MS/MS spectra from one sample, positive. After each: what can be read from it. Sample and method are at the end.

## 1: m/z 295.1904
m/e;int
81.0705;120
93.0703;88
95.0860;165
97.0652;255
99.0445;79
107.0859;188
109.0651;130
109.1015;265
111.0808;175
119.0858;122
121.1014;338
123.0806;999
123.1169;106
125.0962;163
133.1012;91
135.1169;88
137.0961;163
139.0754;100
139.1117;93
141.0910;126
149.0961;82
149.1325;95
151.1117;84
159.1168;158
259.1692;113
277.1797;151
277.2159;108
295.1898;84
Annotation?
Peaks explained: 109.1015 C8H13+, 97.0652 C6H9O+. Ion formula C17H27O4+; adduct and structure open. RT = 9.1 min

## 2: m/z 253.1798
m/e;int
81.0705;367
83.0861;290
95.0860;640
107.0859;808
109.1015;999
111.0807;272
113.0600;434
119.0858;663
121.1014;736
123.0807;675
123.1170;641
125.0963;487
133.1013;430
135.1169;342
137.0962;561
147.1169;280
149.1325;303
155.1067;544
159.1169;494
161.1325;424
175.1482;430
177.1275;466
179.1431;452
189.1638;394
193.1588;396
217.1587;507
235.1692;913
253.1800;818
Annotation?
Fragments: 235.1692 C15H23O2+, 109.1015 C8H13+. Ion formula C15H25O3+; adduct and structure open. RT = 9.1 min

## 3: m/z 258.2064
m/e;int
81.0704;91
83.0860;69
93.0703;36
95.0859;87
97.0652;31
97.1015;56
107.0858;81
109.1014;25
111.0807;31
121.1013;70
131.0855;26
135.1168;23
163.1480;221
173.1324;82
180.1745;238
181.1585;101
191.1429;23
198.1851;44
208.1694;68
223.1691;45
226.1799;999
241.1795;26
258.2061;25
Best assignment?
Peaks explained: 226.1799 C13H24NO2+, 180.1745 C12H22N+, 163.1480 C12H19+. C14H28NO3+; most likely C14H27NO3 as [M+H]+. No structure assigned. Class: Fatty Acyls. RT = 9.1 min.
Possible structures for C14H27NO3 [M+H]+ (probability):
COC(=O)CCCCCCCCCCCC(N)=O (in silico) 0.09
14-amino-14-oxotetradecanoic acid, NC(=O)CCCCCCCCCCCCC(=O)O (in silico) 0.03
none of these 0.88

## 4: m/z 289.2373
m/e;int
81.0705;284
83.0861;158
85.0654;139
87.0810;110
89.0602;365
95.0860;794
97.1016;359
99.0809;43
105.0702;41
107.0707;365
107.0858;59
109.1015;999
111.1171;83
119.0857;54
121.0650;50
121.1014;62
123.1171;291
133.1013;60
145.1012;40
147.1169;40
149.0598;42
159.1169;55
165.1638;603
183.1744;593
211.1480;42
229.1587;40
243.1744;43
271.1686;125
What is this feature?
Main product ions: 183.1744 C12H23O+, 109.1015 C8H13+, 95.0860 C7H11+. Ion formula C16H33O4+; adduct and structure open. RT = 9.1 min

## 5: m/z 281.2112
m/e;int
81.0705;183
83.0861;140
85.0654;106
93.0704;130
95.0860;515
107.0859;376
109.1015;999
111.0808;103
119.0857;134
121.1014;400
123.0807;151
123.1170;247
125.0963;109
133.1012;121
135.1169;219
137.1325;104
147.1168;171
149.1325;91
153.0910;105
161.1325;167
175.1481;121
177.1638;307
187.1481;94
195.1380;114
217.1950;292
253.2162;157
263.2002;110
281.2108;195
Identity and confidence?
Assigned ions: 109.1015 C8H13+, 107.0859 C8H11+, 95.0860 C7H11+. Ion formula C17H29O3+; adduct and structure open. RT = 9.1 min

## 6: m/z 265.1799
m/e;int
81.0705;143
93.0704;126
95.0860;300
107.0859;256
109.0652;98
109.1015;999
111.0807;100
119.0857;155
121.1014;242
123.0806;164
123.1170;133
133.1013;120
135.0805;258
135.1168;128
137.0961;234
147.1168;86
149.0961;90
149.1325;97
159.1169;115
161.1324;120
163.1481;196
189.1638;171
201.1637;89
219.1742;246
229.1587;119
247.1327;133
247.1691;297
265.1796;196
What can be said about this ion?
Ion formula C16H25O3+; adduct and structure open. RT = 9.2 min

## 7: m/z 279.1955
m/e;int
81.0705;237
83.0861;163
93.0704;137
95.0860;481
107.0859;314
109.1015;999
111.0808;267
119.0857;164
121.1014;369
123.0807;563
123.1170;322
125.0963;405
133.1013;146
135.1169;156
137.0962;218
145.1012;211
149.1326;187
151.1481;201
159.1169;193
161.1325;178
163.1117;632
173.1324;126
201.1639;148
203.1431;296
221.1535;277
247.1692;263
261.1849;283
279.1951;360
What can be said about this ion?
Fragments: 163.1117 C11H15O+, 109.1015 C8H13+. Ion formula C17H27O3+; adduct and structure open. RT = 9.2 min

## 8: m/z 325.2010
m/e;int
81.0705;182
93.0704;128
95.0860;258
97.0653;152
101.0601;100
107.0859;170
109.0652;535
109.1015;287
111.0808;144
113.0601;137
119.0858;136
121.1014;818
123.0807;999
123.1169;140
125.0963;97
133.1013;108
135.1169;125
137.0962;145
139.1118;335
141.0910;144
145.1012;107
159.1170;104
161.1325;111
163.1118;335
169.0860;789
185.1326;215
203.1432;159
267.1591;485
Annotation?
Peaks explained: 267.1591 C15H23O4+, 169.0860 C9H13O3+, 109.0652 C7H9O+. Ion formula C18H29O5+; adduct and structure open. RT = 9.2 min

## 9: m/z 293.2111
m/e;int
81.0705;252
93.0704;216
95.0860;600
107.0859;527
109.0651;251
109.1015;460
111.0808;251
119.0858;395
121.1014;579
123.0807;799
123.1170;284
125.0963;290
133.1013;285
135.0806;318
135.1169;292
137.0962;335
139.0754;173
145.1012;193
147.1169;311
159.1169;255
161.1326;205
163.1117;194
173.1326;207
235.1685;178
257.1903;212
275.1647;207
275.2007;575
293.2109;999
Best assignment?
Main product ions: 275.2007 C18H27O2+, 95.0860 C7H11+. Ion formula C18H29O3+; adduct and structure open. RT = 9.2 min

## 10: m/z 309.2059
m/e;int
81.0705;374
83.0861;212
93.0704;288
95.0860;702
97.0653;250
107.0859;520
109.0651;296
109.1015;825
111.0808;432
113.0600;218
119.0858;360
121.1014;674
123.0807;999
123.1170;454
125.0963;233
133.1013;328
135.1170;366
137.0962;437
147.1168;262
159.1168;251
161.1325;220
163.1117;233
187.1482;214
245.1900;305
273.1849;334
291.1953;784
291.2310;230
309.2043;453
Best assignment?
Fragments: 109.1015 C8H13+, 95.0860 C7H11+. Ion formula C18H29O4+; adduct and structure open. RT = 9.2 min

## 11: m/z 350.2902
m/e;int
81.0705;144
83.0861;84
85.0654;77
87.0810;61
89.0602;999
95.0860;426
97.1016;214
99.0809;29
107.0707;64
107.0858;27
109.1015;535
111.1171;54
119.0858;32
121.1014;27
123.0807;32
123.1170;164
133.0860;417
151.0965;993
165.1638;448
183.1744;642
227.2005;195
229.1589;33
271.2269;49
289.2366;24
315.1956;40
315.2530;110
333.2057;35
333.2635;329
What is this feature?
Main product ions: 183.1744 C12H23O+, 165.1638 C12H21+, 151.0965 C6H15O4+, 109.1015 C8H13+. C18H40NO5+; most likely C18H36O5 as [M+NH4]+. No structure assigned. RT = 9.2 min

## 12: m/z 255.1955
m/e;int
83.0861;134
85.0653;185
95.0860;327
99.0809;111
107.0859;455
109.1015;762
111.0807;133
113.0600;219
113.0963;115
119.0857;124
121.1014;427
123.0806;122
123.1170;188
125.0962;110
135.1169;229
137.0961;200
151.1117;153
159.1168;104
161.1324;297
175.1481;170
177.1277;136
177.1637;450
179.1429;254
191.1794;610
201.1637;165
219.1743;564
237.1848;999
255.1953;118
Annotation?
Peaks explained: 237.1848 C15H25O2+, 109.1015 C8H13+. Ion formula C15H27O3+; adduct and structure open. RT = 9.2 min

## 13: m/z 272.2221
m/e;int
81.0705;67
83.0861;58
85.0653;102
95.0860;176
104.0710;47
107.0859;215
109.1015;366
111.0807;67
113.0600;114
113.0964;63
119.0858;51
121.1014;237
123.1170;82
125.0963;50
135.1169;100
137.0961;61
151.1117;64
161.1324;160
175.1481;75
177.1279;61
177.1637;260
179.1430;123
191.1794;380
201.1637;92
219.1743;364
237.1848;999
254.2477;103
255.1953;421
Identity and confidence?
Assigned ions: 255.1953 C15H27O3+, 237.1848 C15H25O2+, 191.1794 C14H23+, 109.1015 C8H13+. C15H30NO3+; most likely C15H26O3 as [M+NH4]+. No structure assigned. RT = 9.2 min

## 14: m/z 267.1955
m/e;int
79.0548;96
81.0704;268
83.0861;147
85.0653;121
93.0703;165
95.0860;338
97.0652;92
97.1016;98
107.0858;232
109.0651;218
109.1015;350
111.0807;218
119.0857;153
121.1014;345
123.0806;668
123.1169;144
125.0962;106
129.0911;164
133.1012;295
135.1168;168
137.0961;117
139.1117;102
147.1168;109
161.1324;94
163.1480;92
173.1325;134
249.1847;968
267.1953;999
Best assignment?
Peaks explained: 249.1847 C16H25O2+, 133.1012 C10H13+, 109.1015 C8H13+, 107.0858 C8H11+, 95.0860 C7H11+, 81.0704 C6H9+. Ion formula C16H27O3+; adduct and structure open. RT = 9.2 min

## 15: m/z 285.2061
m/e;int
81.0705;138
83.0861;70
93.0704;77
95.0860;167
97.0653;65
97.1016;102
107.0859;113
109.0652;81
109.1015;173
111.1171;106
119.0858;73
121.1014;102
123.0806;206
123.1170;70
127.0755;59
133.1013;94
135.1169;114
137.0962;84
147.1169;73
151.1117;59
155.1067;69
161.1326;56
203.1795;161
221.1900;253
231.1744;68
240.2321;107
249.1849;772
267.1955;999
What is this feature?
Peaks explained: 267.1955 C16H27O3+, 249.1849 C16H25O2+. Ion formula C16H29O4+; adduct and structure open. RT = 9.2 min

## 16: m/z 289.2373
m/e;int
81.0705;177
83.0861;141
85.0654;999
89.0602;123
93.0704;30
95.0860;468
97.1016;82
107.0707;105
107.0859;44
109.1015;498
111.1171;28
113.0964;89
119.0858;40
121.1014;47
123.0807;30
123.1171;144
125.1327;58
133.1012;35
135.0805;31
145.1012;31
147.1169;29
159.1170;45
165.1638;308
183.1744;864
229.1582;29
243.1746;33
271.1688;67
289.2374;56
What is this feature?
Peaks explained: 183.1744 C12H23O+, 109.1015 C8H13+, 85.0654 C5H9O+. Ion formula C16H33O4+; adduct and structure open. RT = 9.3 min

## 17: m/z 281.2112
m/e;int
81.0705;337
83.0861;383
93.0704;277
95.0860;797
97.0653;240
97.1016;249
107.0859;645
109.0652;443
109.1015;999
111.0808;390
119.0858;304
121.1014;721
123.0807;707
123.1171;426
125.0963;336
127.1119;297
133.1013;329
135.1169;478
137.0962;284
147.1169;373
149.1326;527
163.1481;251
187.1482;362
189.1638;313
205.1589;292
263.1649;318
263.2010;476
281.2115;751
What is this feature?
Ion formula C17H29O3+; adduct and structure open. RT = 9.3 min

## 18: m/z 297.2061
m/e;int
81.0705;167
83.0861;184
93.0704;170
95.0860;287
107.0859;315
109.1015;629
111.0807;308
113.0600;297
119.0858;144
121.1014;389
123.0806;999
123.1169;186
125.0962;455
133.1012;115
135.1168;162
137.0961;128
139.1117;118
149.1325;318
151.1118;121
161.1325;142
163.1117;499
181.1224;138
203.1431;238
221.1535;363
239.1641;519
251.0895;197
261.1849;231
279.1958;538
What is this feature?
Assigned ions: 279.1958 C17H27O3+, 239.1641 C14H23O3+, 221.1535 C14H21O2+, 163.1117 C11H15O+, 125.0962 C8H13O+, 109.1015 C8H13+. Ion formula probably C17H29O4+. RT = 9.3 min

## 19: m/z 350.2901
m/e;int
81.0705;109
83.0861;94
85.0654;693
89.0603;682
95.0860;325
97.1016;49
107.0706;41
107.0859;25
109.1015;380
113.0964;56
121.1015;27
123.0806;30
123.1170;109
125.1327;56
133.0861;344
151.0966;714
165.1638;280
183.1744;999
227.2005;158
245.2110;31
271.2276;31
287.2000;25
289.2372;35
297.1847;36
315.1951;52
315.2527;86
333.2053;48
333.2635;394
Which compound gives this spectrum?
Peaks explained: 183.1744 C12H23O+, 151.0966 C6H15O4+, 109.1015 C8H13+, 85.0654 C5H9O+. C18H40NO5+; most likely C18H36O5 as [M+NH4]+. No structure assigned. RT = 9.3 min

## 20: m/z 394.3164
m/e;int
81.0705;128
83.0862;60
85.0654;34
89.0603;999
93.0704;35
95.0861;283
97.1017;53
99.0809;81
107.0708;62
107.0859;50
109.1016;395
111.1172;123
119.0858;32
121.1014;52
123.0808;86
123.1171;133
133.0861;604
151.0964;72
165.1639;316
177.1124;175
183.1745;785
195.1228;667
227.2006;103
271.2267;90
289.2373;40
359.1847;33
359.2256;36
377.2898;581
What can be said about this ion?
Fragments: 377.2898 C20H41O6+, 195.1228 C8H19O5+, 183.1745 C12H23O+, 133.0861 C6H13O3+, 109.1016 C8H13+, 89.0603 C4H9O2+. C20H44NO6+; most likely C20H40O6 as [M+NH4]+. No structure assigned. Class: Organooxygen compounds. RT = 9.3 min

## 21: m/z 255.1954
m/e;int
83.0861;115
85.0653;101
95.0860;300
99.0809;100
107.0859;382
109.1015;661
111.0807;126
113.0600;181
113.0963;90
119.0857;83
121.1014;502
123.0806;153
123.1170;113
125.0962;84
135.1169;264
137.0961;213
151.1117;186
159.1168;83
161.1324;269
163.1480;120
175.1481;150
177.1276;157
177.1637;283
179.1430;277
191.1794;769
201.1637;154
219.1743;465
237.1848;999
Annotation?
Fragments: 237.1848 C15H25O2+, 219.1743 C15H23O+, 191.1794 C14H23+, 109.1015 C8H13+. Ion formula C15H27O3+; adduct and structure open. RT = 9.3 min

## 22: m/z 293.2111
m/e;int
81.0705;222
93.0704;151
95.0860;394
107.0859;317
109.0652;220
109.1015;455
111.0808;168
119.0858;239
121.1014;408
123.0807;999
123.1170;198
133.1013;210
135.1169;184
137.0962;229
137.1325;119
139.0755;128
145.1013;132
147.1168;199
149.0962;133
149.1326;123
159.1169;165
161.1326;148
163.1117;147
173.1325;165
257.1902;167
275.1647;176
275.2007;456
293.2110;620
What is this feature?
Assigned ions: 275.2007 C18H27O2+, 137.0962 C9H13O+, 119.0858 C9H11+, 109.1015 C8H13+, 107.0859 C8H11+, 95.0860 C7H11+. Ion formula C18H29O3+; adduct and structure open. RT = 9.3 min

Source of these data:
Study organism: Bacillariophyta
MS platform: Q Exactive
Preparation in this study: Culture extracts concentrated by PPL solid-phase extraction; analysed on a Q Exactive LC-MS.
Extract: PPL solid-phase extraction
Title: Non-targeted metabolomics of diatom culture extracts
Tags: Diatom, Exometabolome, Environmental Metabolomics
